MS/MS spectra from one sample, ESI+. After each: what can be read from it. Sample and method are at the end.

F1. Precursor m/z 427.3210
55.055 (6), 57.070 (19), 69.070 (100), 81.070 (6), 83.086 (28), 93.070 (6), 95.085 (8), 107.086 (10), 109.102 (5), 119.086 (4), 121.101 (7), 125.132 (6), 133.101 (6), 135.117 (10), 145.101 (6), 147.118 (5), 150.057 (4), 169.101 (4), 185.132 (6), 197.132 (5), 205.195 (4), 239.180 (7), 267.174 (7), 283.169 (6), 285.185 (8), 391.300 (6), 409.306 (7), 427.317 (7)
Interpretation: The ion is C28H43O3+. RT 452 s.
Peaks: 55.055: C4H7+ | 57.070: C4H9+ | 69.070: C5H9+ | 81.070: C6H9+ | 83.086: C6H11+ | 93.070: C7H9+ | 95.085: C7H11+ | 107.086: C8H11+ | 109.102: C8H13+ | 119.086: C9H11+ | 125.132: C9H17+ | 133.101: C10H13+ | 135.117: C10H15+ | 145.101: C11H13+ | 147.118: C11H15+ | 185.132: C14H17+ | 197.132: C15H17+ | 239.180: C18H23+ | 267.174: C19H23O+ | 283.169: C19H23O2+ | 285.185: C19H25O2+ | 391.300: C28H39O+ | 427.317: precursor

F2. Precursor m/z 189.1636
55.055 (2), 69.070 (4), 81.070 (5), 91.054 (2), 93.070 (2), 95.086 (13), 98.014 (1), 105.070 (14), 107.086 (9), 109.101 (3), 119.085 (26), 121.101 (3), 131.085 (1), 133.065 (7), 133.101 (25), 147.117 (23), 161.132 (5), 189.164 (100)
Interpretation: The ion is C14H21+. RT 444 s.
Peaks: 55.055: C4H7+ | 69.070: C5H9+ | 81.070: C6H9+ | 91.054: C7H7+ | 93.070: C7H9+ | 95.086: C7H11+ | 105.070: C8H9+ | 107.086: C8H11+ | 109.101: C8H13+ | 119.085: C9H11+ | 131.085: C10H11+ | 133.101: C10H13+ | 147.117: C11H15+ | 161.132: C12H17+ | 189.164: precursor

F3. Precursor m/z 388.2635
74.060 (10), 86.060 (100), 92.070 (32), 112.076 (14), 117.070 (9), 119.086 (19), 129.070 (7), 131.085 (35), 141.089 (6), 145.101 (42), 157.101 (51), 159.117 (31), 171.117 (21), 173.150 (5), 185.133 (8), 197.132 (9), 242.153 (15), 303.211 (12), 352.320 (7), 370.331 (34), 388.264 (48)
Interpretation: The ion is C27H34NO+. RT 447 s.
Peaks: 74.060: C3H8NO+ | 86.060: C4H8NO+ | 112.076: C6H10NO+ | 117.070: C9H9+ | 119.086: C9H11+ | 129.070: C10H9+ | 131.085: C10H11+ | 145.101: C11H13+ | 157.101: C12H13+ | 159.117: C12H15+ | 171.117: C13H15+ | 185.133: C14H17+ | 197.132: C15H17+ | 242.153: C16H20NO+ | 303.211: C23H27+ | 388.264: precursor

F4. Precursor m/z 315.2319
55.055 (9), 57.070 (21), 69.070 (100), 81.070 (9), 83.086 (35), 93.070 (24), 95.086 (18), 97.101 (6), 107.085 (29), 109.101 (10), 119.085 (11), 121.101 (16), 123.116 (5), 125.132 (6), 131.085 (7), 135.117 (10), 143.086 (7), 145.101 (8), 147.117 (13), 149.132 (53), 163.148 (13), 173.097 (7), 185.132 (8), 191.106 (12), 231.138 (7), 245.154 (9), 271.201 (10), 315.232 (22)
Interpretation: The ion is C21H31O2+. RT 447 s.
Peaks: 55.055: C4H7+ | 57.070: C4H9+ | 69.070: C5H9+ | 81.070: C6H9+ | 83.086: C6H11+ | 93.070: C7H9+ | 95.086: C7H11+ | 97.101: C7H13+ | 107.085: C8H11+ | 109.101: C8H13+ | 119.085: C9H11+ | 125.132: C9H17+ | 131.085: C10H11+ | 135.117: C10H15+ | 143.086: C11H11+ | 145.101: C11H13+ | 147.117: C11H15+ | 149.132: C11H17+ | 163.148: C12H19+ | 185.132: C14H17+ | 191.106: C12H15O2+ | 231.138: C15H19O2+ | 245.154: C16H21O2+ | 315.232: precursor

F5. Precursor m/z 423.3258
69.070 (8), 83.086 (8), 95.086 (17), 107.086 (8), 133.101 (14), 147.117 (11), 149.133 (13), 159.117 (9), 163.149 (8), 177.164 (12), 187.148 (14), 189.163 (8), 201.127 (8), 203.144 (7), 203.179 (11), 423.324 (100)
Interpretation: The ion is C29H43O2+. RT 451 s.
Peaks: 69.070: C5H9+ | 83.086: C6H11+ | 95.086: C7H11+ | 107.086: C8H11+ | 133.101: C10H13+ | 147.117: C11H15+ | 149.133: C11H17+ | 159.117: C12H15+ | 163.149: C12H19+ | 177.164: C13H21+ | 187.148: C14H19+ | 189.163: C14H21+ | 201.127: C14H17O+ | 203.144: C14H19O+ | 203.179: C15H23+ | 423.324: precursor

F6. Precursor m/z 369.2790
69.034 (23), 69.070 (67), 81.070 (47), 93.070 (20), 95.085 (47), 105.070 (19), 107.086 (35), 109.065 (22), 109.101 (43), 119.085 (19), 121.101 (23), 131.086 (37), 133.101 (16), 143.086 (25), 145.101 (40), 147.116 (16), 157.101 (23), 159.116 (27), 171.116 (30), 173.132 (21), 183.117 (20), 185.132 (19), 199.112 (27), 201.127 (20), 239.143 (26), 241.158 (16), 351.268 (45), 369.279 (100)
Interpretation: The ion is C25H37O2+. RT 445 s.
Peaks: 69.034: C4H5O+ | 69.070: C5H9+ | 81.070: C6H9+ | 93.070: C7H9+ | 95.085: C7H11+ | 105.070: C8H9+ | 107.086: C8H11+ | 109.065: C7H9O+ | 109.101: C8H13+ | 119.085: C9H11+ | 131.086: C10H11+ | 133.101: C10H13+ | 143.086: C11H11+ | 145.101: C11H13+ | 147.116: C11H15+ | 157.101: C12H13+ | 159.116: C12H15+ | 171.116: C13H15+ | 173.132: C13H17+ | 183.117: C14H15+ | 185.132: C14H17+ | 199.112: C14H15O+ | 201.127: C14H17O+ | 239.143: C17H19O+ | 241.158: C17H21O+ | 351.268: C25H35O+ | 369.279: precursor

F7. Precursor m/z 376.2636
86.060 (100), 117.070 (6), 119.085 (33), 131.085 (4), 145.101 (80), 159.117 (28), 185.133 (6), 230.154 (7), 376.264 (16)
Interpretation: Best ion formula, uncertain: C26H34NO+. RT 443 s.
Peaks: 86.060: C4H8NO+ | 117.070: C9H9+ | 119.085: C9H11+ | 131.085: C10H11+ | 145.101: C11H13+ | 159.117: C12H15+ | 185.133: C14H17+ | 230.154: C15H20NO+ | 376.264: precursor

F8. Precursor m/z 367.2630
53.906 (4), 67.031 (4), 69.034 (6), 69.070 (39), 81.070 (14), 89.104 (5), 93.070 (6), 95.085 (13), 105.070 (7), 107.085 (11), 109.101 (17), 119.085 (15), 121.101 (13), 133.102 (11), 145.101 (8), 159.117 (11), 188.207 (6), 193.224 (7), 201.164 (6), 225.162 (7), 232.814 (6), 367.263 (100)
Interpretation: The ion is C25H35O2+. Likely class: Prenol lipids. RT 445 s.
Peaks: 69.034: C4H5O+ | 69.070: C5H9+ | 81.070: C6H9+ | 93.070: C7H9+ | 95.085: C7H11+ | 105.070: C8H9+ | 107.085: C8H11+ | 109.101: C8H13+ | 119.085: C9H11+ | 133.102: C10H13+ | 145.101: C11H13+ | 159.117: C12H15+ | 201.164: C15H21+ | 367.263: precursor
Possible structures (probability): Ophiobolin K, CC(C)=CC=CC(C)C1CCC2(C)CC3C(C(=O)CC3(C)O)C(C=O)=CCC12 as [M+H-H2O]+ 11% | CC(C)=CCCC(C)C1=C2CC=C(C=O)C3C(=O)C=C(C)C3CC2(C)CC1 as [M+H]+ 4% | CC=C(C)C1C(C)=CC2CC(C)=CCC2C1C=CC=C(C)C(O)C(C)C(=O)O as [M+H-H2O]+ 4% | not listed 81%

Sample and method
Source given for the study: environmental samples
Acquired on: Q Exactive
Preparation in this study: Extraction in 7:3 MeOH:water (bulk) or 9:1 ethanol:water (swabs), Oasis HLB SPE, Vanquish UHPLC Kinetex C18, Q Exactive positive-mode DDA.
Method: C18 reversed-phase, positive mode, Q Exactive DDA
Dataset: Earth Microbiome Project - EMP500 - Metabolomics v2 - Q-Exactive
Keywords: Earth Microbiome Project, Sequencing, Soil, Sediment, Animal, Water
